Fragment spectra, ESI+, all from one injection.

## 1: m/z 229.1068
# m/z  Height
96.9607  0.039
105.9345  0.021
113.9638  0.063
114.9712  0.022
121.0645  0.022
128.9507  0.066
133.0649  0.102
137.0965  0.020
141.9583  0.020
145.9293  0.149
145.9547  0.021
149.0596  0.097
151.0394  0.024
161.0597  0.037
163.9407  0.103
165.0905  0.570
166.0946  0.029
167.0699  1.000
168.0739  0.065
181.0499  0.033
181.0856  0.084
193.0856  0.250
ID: C11H17O5+; most likely C11H16O5 as [M+H]+. No structure assigned. Retention time: 5.1 min.
Ranked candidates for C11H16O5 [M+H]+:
- chlamydospordiol, COc1cc(=O)oc(C(C)C(C)O)c1CO 0.31
- something else 0.69
Assigned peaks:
- m/z 133.0649 C9H9O+
- m/z 149.0596 C9H9O2+
- m/z 165.0905 C10H13O2+
- m/z 167.0699 C9H11O3+
- m/z 181.0856 C10H13O3+
- m/z 193.0856 C11H13O3+

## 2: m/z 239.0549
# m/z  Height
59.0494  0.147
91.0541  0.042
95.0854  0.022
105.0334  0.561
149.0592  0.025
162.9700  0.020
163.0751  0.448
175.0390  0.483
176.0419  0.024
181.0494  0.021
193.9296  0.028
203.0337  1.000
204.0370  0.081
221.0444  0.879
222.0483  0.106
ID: C11H11O6+; most likely C11H10O6 as [M+H]+. No structure assigned. Retention time: 5.1 min.
Assigned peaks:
- m/z 59.0494 C3H7O+
- m/z 91.0541 C7H7+
- m/z 105.0334 C7H5O+
- m/z 175.0390 C10H7O3+
- m/z 203.0337 C11H7O4+
- m/z 221.0444 C11H9O5+

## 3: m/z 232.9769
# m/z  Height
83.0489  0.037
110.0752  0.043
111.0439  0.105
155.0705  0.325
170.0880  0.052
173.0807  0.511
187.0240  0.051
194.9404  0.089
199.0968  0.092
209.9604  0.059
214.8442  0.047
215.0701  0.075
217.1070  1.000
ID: Unassigned. Retention time: 5.1 min.

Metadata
Listed for the study as a whole: Bacteria, Fungi
Acquired on: Q Exactive Plus
Study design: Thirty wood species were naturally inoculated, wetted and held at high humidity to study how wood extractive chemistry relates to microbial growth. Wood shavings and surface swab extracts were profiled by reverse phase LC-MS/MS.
Run details: extract: 50% methanol soak; method: reverse phase LC-MS/MS, Q Exactive Plus; material: wood shavings extract
Data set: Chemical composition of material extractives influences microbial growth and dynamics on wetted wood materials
